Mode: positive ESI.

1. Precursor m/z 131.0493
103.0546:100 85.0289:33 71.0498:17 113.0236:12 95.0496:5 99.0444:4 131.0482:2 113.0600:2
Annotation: C9H7O+; most likely C9H6O as [M+H]+. No structure assigned. Estimated probability 0.95. It comes off at 231 s.
Structure candidates for C9H8O2 [M+H-H2O]+, most likely first: 0.11 Cinnamic acid, O=C(O)C=Cc1ccccc1 | 0.89 something else

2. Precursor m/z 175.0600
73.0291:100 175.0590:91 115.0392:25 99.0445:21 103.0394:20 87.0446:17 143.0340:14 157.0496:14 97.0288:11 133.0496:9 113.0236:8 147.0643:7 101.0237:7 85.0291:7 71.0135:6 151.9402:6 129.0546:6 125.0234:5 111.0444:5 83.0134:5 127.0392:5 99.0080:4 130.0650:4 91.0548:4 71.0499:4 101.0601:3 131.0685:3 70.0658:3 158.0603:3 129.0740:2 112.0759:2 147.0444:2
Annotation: Main product ions: 115.0392 C5H7O3+, 73.0291 C3H5O2+. The ion is C7H11O5+. Estimated probability 1.00. It comes off at 236 s.

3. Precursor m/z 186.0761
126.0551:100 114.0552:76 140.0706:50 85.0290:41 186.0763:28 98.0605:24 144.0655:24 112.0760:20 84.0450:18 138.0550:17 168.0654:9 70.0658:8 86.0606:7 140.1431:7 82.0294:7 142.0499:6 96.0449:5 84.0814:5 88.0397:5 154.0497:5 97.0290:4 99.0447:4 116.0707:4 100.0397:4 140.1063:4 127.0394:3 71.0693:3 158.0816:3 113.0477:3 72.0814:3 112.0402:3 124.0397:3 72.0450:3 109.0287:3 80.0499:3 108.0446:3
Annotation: Assigned ions: 140.0706 C7H10NO2+, 126.0551 C6H8NO2+, 114.0552 C5H8NO2+, 98.0605 C5H8NO+. Level 3: related to the [M+H]+ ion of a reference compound, CC(=O)OCC(NC(C)C(=O)O)C(=O)O, with -H2O2 (-34.0055 Da). So [M+H]+ of C8H11NO4. Treat the relationship as a lead only. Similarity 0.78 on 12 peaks. It comes off at 236 s.

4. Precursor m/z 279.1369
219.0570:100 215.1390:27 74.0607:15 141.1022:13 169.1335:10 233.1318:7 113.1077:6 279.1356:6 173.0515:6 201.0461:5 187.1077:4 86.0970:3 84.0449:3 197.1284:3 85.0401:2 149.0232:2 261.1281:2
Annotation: Assigned ions: 215.1390 C10H19N2O3+, 74.0607 C3H8NO+. Ion formula probably C11H23N2O4S+. Estimated probability 0.51. It comes off at 238 s.

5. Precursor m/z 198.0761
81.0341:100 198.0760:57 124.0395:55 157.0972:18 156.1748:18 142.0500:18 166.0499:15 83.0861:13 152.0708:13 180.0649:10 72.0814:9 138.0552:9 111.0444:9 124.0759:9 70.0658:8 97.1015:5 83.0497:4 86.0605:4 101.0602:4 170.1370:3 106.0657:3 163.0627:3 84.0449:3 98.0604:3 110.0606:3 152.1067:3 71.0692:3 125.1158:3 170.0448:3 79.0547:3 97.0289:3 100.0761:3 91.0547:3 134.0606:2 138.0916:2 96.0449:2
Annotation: Fragments: 142.0500 C6H8NO3+, 124.0395 C6H6NO2+, 81.0341 C5H5O+. C9H12NO4+; most likely C9H11NO4 as [M+H]+. No structure assigned. Estimated probability 0.84. It comes off at 244 s.

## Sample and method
Acquired on: Q Exactive
Study design: Streptomyces species, including clavulanic acid producers, were grown on solid media and extracted with methanol (M) or PBS. Extracts were compared by untargeted LC-MS/MS to link metabolites to biosynthetic gene clusters. Runs include overexpression and knockout strains versus wild type, several media, environmental samples, media controls and blanks.
Run type: medium control
Extract: methanol
Data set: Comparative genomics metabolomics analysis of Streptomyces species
